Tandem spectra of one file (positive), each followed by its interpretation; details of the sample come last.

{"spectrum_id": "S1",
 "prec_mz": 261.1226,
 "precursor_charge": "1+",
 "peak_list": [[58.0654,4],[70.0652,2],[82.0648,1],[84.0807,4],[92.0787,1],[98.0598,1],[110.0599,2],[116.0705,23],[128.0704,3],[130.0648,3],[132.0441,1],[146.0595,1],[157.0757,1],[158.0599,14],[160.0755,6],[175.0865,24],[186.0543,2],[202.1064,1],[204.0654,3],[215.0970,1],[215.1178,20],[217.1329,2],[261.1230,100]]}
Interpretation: C14H17N2O3+; most likely C14H16N2O3 as [M+H]+. No structure assigned. Likely class: Carboxylic acids and derivatives. (p = 0.88). tR 8.5 min.
Annotated peaks: 58.0654 = C3H8N+ | 70.0652 = C4H8N+ | 84.0807 = C5H10N+ | 98.0598 = C5H8NO+ | 110.0599 = C6H8NO+ | 116.0705 = C5H10NO2+ | 128.0704 = C6H10NO2+ | 130.0648 = C9H8N+ | 132.0441 = C8H6NO+ | 158.0599 = C10H8NO+ | 160.0755 = C10H10NO+ | 175.0865 = C10H11N2O+ | 186.0543 = C11H8NO2+ | 204.0654 = C11H10NO3+ | 215.1178 = C13H15N2O+ | 217.1329 = C13H17N2O+ | 261.1230 = C14H17N2O3+ (precursor)
Structure candidates for C14H16N2O3 [M+H]+, most likely first: CC1(C)NC(C(=O)O)CC12C(O)=Nc1ccccc12 (in silico): 0.13 | CCC1NC(C(=O)O)CC12C(=O)Nc1ccccc12 (in silico): 0.05 | something else: 0.82

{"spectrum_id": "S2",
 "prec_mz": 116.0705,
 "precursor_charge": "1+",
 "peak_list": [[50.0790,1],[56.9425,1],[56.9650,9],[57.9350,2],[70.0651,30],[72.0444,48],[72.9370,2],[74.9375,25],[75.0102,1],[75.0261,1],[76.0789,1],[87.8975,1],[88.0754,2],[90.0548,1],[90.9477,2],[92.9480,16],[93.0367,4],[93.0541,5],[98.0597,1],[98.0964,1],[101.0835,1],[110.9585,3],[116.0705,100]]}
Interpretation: Ion formula C5H10NO2+; adduct and structure open. Likely class: Carboxylic acids and derivatives. Possibly formed in the source. (p = 0.98). tR 8.5 min.
Annotated peaks: 70.0651 = C4H8N+ | 72.0444 = C3H6NO+ | 116.0705 = C5H10NO2+ (precursor)

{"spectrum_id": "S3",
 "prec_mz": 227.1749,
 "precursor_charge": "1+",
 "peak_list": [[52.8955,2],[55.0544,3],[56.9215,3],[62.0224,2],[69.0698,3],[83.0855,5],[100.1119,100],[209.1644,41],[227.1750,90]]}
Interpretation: Ion formula C12H23N2O2+; adduct and structure open. (p = 1.00). tR 8.6 min.
Annotated peaks: 83.0855 = C6H11+ | 100.1119 = C6H14N+ | 209.1644 = C12H21N2O+ | 227.1750 = C12H23N2O2+ (precursor)

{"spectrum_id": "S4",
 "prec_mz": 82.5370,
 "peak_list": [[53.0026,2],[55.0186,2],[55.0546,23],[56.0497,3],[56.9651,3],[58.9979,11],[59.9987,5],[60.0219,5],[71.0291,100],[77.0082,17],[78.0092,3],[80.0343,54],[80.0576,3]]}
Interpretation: Unassigned. tR 8.6 min.

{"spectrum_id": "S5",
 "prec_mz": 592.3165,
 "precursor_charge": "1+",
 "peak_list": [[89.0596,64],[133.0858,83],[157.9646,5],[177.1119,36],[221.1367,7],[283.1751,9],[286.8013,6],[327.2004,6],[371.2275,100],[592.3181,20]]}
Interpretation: Best ion formula, uncertain: C24H50NO15+. (p = 0.64). tR 8.6 min.
Annotated peaks: 89.0596 = C4H9O2+ | 133.0858 = C6H13O3+ | 177.1119 = C8H17O4+ | 283.1751 = C12H27O7+ | 327.2004 = C14H31O8+ | 371.2275 = C16H35O9+ | 592.3181 = C24H50NO15+ (precursor)

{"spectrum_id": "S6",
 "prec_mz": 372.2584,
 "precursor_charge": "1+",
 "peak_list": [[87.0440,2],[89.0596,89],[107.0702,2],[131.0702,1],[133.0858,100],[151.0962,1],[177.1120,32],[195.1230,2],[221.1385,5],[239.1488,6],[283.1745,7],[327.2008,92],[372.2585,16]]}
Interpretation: C16H38NO8+; most likely C16H34O8 as [M+NH4]+. No structure assigned. Likely class: Organooxygen compounds. (p = 0.96). tR 8.7 min.
Annotated peaks: 89.0596 = C4H9O2+ | 133.0858 = C6H13O3+ | 177.1120 = C8H17O4+ | 239.1488 = C10H23O6+ | 283.1745 = C12H27O7+ | 327.2008 = C14H31O8+ | 372.2585 = C16H38NO8+ (precursor)
Structure candidates for C16H34O8 [M+NH4]+, most likely first: CCOCCOCCOCCOCCOCCOCCOCCO: 0.20 | something else: 0.80

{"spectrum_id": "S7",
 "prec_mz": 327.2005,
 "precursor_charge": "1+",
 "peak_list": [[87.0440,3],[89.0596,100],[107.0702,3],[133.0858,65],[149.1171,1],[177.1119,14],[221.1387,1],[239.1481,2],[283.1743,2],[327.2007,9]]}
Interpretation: Ion formula C14H31O8+; adduct and structure open. Likely class: Organooxygen compounds. (p = 1.00). tR 8.7 min.
Annotated peaks: 89.0596 = C4H9O2+ | 133.0858 = C6H13O3+ | 177.1119 = C8H17O4+ | 327.2007 = C14H31O8+ (precursor)

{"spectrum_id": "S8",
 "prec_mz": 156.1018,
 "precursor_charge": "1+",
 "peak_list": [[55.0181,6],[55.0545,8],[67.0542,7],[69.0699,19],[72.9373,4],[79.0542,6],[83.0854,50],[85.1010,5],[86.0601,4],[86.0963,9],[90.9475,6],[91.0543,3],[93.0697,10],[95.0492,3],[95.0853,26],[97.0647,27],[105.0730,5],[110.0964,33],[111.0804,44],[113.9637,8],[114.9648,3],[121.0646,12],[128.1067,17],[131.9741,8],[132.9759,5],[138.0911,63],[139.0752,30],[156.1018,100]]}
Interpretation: C8H14NO2+; most likely C8H13NO2 as [M+H]+. No structure assigned. (p = 0.76). tR 8.7 min.
Annotated peaks: 55.0181 = C3H3O+ | 55.0545 = C4H7+ | 67.0542 = C5H7+ | 69.0699 = C5H9+ | 79.0542 = C6H7+ | 83.0854 = C6H11+ | 85.1010 = C6H13+ | 86.0601 = C4H8NO+ | 86.0963 = C5H12N+ | 91.0543 = C7H7+ | 93.0697 = C7H9+ | 95.0492 = C6H7O+ | 95.0853 = C7H11+ | 97.0647 = C6H9O+ | 110.0964 = C7H12N+ | 111.0804 = C7H11O+ | 121.0646 = C8H9O+ | 128.1067 = C7H14NO+ | 138.0911 = C8H12NO+ | 139.0752 = C8H11O2+ | 156.1018 = C8H14NO2+ (precursor)
Structure candidates for C8H13NO2 [M+H]+, most likely first: Bemegride, CCC1(C)CC(=O)NC(=O)C1: 0.11 | azonane-2,9-dione, O=C1CCCCCCC(=O)N1: 0.03 | something else: 0.86

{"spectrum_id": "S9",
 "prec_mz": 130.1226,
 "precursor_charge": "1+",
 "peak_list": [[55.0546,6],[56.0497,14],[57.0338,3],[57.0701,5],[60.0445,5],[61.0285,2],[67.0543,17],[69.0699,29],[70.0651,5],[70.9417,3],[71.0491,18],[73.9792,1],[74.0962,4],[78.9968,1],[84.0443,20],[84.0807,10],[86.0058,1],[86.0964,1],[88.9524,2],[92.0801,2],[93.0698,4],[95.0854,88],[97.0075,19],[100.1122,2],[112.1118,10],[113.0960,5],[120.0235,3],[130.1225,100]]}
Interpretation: Ion formula C7H16NO+; adduct and structure open. (p = 0.99). tR 8.7 min.
Annotated peaks: 55.0546 = C4H7+ | 56.0497 = C3H6N+ | 57.0701 = C4H9+ | 60.0445 = C2H6NO+ | 67.0543 = C5H7+ | 69.0699 = C5H9+ | 70.0651 = C4H8N+ | 71.0491 = C4H7O+ | 74.0962 = C4H12N+ | 84.0807 = C5H10N+ | 95.0854 = C7H11+ | 112.1118 = C7H14N+ | 113.0960 = C7H13O+ | 130.1225 = C7H16NO+ (precursor)

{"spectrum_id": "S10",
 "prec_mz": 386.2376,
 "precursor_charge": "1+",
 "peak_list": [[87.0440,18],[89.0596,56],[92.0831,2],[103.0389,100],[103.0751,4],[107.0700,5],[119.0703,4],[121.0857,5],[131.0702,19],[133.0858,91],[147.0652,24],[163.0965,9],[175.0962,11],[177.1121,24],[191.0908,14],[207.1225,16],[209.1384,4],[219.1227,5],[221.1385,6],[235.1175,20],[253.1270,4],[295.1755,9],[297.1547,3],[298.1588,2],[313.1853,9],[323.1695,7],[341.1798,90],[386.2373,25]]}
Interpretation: C16H36NO9+; most likely C16H32O9 as [M+NH4]+. No structure assigned. (p = 0.97). tR 8.8 min.
Annotated peaks: 87.0440 = C4H7O2+ | 89.0596 = C4H9O2+ | 103.0389 = C4H7O3+ | 103.0751 = C5H11O2+ | 107.0700 = C4H11O3+ | 121.0857 = C5H13O3+ | 131.0702 = C6H11O3+ | 133.0858 = C6H13O3+ | 147.0652 = C6H11O4+ | 163.0965 = C7H15O4+ | 175.0962 = C8H15O4+ | 177.1121 = C8H17O4+ | 191.0908 = C8H15O5+ | 207.1225 = C9H19O5+ | 209.1384 = C9H21O5+ | 221.1385 = C10H21O5+ | 253.1270 = C10H21O7+ | 295.1755 = C13H27O7+ | 313.1853 = C13H29O8+ | 323.1695 = C14H27O8+ | 341.1798 = C14H29O9+ | 386.2373 = C16H36NO9+ (precursor)
Structure candidates for C16H32O9 [M+NH4]+, most likely first: CCOC(=O)COCCOCCOCCOCCOCCOCCO: 0.14 | something else: 0.86

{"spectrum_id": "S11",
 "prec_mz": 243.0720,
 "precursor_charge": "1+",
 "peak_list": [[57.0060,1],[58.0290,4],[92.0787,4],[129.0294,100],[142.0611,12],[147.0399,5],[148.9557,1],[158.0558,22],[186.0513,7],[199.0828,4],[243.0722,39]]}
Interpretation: C8H11N4O5+; most likely C8H10N4O5 as [M+H]+. No structure assigned. (p = 0.86). tR 8.8 min.
Annotated peaks: 58.0290 = C2H4NO+ | 129.0294 = C4H5N2O3+ | 142.0611 = C5H8N3O2+ | 147.0399 = C4H7N2O4+ | 158.0558 = C5H8N3O3+ | 186.0513 = C6H8N3O4+ | 199.0828 = C7H11N4O3+ | 243.0722 = C8H11N4O5+ (precursor)

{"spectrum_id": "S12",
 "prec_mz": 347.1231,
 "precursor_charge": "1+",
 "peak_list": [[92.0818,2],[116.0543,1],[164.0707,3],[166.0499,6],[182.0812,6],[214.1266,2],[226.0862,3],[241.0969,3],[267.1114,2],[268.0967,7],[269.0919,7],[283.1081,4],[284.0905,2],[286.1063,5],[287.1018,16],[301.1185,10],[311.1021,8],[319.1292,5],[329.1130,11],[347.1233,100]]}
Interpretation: C17H19N2O6+; most likely C17H18N2O6 as [M+H]+. No structure assigned. (p = 0.78). tR 8.9 min.
Annotated peaks: 164.0707 = C9H10NO2+ | 166.0499 = C8H8NO3+ | 182.0812 = C9H12NO3+ | 226.0862 = C14H12NO2+ | 241.0969 = C14H13N2O2+ | 268.0967 = C16H14NO3+ | 269.0919 = C15H13N2O3+ | 283.1081 = C16H15N2O3+ | 284.0905 = C16H14NO4+ | 286.1063 = C16H16NO4+ | 287.1018 = C15H15N2O4+ | 301.1185 = C16H17N2O4+ | 311.1021 = C17H15N2O4+ | 319.1292 = C16H19N2O5+ | 329.1130 = C17H17N2O5+ | 347.1233 = C17H19N2O6+ (precursor)

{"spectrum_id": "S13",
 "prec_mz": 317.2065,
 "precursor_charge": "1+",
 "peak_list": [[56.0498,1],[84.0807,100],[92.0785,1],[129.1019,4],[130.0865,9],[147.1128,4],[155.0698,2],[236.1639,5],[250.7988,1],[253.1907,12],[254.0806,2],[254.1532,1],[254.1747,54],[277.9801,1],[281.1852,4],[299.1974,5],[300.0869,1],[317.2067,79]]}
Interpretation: C15H29N2O5+; most likely C15H28N2O5 as [M+H]+. No structure assigned. Likely class: Carboxylic acids and derivatives. (p = 0.98). tR 8.9 min.
Annotated peaks: 84.0807 = C5H10N+ | 129.1019 = C6H13N2O+ | 130.0865 = C6H12NO2+ | 147.1128 = C6H15N2O2+ | 236.1639 = C14H22NO2+ | 253.1907 = C14H25N2O2+ | 254.1747 = C14H24NO3+ | 299.1974 = C15H27N2O4+ | 317.2067 = C15H29N2O5+ (precursor)
Structure candidates for C15H28N2O5 [M+H]+, most likely first: 9-[[(5S)-5-amino-5-carboxypentyl]amino]-9-oxononanoic acid, NC(CCCCNC(=O)CCCCCCCC(=O)O)C(=O)O: 0.34 | 9-[[(1S)-5-amino-1-carboxypentyl]amino]-9-oxononanoic acid, NCCCCC(NC(=O)CCCCCCCC(=O)O)C(=O)O (in silico): 0.13 | something else: 0.53

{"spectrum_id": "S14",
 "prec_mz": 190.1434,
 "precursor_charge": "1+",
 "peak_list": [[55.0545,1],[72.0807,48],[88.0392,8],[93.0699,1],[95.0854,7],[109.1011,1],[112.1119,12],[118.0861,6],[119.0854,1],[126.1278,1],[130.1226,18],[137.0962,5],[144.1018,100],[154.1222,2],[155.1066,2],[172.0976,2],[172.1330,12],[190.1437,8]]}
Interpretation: Ion formula C9H20NO3+; adduct and structure open. Likely class: Carboxylic acids and derivatives. (p = 0.99). tR 8.9 min.
Annotated peaks: 72.0807 = C4H10N+ | 88.0392 = C3H6NO2+ | 95.0854 = C7H11+ | 112.1119 = C7H14N+ | 118.0861 = C5H12NO2+ | 130.1226 = C7H16NO+ | 137.0962 = C9H13O+ | 144.1018 = C7H14NO2+ | 172.1330 = C9H18NO2+ | 190.1437 = C9H20NO3+ (precursor)

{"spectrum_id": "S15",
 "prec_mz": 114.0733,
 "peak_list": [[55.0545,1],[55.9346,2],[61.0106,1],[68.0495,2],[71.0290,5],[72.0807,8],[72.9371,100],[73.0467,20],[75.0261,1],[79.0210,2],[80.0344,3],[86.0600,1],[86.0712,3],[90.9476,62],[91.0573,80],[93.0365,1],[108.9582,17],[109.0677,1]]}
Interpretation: Not annotated. tR 8.9 min.

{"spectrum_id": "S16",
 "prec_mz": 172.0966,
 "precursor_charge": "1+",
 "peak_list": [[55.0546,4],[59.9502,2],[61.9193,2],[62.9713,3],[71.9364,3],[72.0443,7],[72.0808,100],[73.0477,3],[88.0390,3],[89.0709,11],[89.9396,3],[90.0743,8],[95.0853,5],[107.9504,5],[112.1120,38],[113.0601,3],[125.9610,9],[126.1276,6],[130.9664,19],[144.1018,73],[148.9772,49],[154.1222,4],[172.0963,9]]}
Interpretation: Ion formula C8H14NO3+; adduct and structure open. (p = 0.99). tR 8.9 min.
Annotated peaks: 55.0546 = C4H7+ | 72.0443 = C3H6NO+ | 72.0808 = C4H10N+ | 95.0853 = C7H11+ | 144.1018 = C7H14NO2+ | 172.0963 = C8H14NO3+ (precursor)
Structure candidates for C8H15NO4 [M+H-H2O]+, most likely first: N-Lactoyl-valine (N-Lac-Val), CC(O)C(=O)NC(C(=O)O)C(C)C: 0.13 | something else: 0.87

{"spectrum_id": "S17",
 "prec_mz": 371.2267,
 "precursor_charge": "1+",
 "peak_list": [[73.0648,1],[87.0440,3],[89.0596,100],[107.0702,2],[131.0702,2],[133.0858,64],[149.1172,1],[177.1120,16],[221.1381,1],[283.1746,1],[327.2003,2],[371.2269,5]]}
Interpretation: Ion formula C16H35O9+; adduct and structure open. Likely class: Organooxygen compounds. (p = 0.99). tR 8.9 min.
Annotated peaks: 89.0596 = C4H9O2+ | 133.0858 = C6H13O3+ | 177.1120 = C8H17O4+ | 371.2269 = C16H35O9+ (precursor)

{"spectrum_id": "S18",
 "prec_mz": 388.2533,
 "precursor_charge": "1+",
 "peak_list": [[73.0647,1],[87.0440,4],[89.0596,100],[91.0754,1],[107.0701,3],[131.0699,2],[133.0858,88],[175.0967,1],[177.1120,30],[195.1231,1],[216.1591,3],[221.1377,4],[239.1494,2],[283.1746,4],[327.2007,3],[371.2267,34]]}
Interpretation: Octaethylene glycol, OCCOCCOCCOCCOCCOCCOCCOCCO; C16H34O9, [M+NH4]+. No standard was run. Likely class: Organooxygen compounds. (p = 0.91). tR 8.9 min.
Annotated peaks: 87.0440 = C4H7O2+ | 89.0596 = C4H9O2+ (piece *CCOCCO) | 133.0858 = C6H13O3+ (piece *CCOCCOCCO) | 177.1120 = C8H17O4+ (piece *CCOCCOCCOCCO) | 371.2267 = C16H35O9+
Structure candidates for C16H34O9 [M+NH4]+, most likely first: Octaethylene glycol, OCCOCCOCCOCCOCCOCCOCCOCCO: 0.91 | something else: 0.09

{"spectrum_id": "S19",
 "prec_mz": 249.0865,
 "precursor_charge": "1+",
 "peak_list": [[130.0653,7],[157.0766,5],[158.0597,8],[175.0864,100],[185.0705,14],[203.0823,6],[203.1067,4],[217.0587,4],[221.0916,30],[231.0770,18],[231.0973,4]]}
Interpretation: C12H13N2O4+; most likely C12H12N2O4 as [M+H]+. No structure assigned. (p = 0.96). tR 9.0 min.
Annotated peaks: 130.0653 = C9H8N+ | 157.0766 = C10H9N2+ | 158.0597 = C10H8NO+ | 175.0864 = C10H11N2O+ | 185.0705 = C11H9N2O+ | 203.0823 = C11H11N2O2+ | 221.0916 = C11H13N2O3+ | 231.0770 = C12H11N2O3+
Structure candidates for C12H12N2O4 [M+H]+, most likely first: 2-formamido-3-(5-hydroxy-1H-indol-3-yl)propanoic acid, O=CNC(Cc1c[nH]c2ccc(O)cc12)C(=O)O: 0.45 | O=CNC(CC1C(=O)Nc2ccccc21)C(=O)O (in silico): 0.03 | something else: 0.52

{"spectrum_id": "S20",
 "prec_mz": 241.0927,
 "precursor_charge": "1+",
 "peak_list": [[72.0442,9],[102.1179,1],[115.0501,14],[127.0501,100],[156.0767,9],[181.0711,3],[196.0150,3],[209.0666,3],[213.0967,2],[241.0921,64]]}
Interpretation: C9H13N4O4+; most likely C9H12N4O4 as [M+H]+. No structure assigned. (p = 0.99). tR 9.0 min.
Annotated peaks: 72.0442 = C3H6NO+ | 115.0501 = C4H7N2O2+ | 127.0501 = C5H7N2O2+ | 156.0767 = C6H10N3O2+ | 241.0921 = C9H13N4O4+ (precursor)

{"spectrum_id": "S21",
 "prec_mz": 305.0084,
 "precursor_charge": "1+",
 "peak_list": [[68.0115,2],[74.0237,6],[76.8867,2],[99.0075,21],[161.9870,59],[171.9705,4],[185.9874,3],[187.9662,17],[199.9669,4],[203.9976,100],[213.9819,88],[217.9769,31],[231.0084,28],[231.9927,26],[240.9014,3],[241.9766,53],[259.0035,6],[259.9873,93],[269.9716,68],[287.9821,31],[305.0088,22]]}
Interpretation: C11H11Cl2N2O4+; most likely C11H10Cl2N2O4 as [M+H]+. No structure assigned. (p = 0.98). tR 9.0 min.
Annotated peaks: 74.0237 = C2H4NO2+ | 99.0075 = C4H3O3+ | 161.9870 = C6H6Cl2N+ | 187.9662 = C7H4Cl2NO+ | 199.9669 = C8H4Cl2NO+ | 203.9976 = C8H8Cl2NO+ | 213.9819 = C9H6Cl2NO+ | 217.9769 = C8H6Cl2NO2+ | 231.0084 = C9H9Cl2N2O+ | 231.9927 = C9H8Cl2NO2+ | 241.9766 = C10H6Cl2NO2+ | 259.0035 = C10H9Cl2N2O2+ | 259.9873 = C10H8Cl2NO3+ | 269.9716 = C11H6Cl2NO3+ | 287.9821 = C11H8Cl2NO4+ | 305.0088 = C11H11Cl2N2O4+ (precursor)

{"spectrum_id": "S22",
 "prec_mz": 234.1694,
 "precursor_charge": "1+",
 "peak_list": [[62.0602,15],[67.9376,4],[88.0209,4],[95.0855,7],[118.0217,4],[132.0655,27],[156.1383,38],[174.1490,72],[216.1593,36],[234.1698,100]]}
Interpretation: C11H24NO4+; most likely C11H23NO4 as [M+H]+. No structure assigned. (p = 0.99). tR 9.0 min.
Annotated peaks: 62.0602 = C2H8NO+ | 95.0855 = C7H11+ | 132.0655 = C5H10NO3+ | 156.1383 = C9H18NO+ | 174.1490 = C9H20NO2+ | 216.1593 = C11H22NO3+ | 234.1698 = C11H24NO4+ (precursor)
Structure candidates for C11H23NO4 [M+H]+, most likely first: CCCCCC(O)C(CC(=O)O)NCCO (in silico): 0.10 | something else: 0.90

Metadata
Sample origin: Homo sapiens
Preparation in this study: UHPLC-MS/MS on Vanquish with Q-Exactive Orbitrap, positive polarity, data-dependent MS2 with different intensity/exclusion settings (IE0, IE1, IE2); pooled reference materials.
Material: cord serum
Method: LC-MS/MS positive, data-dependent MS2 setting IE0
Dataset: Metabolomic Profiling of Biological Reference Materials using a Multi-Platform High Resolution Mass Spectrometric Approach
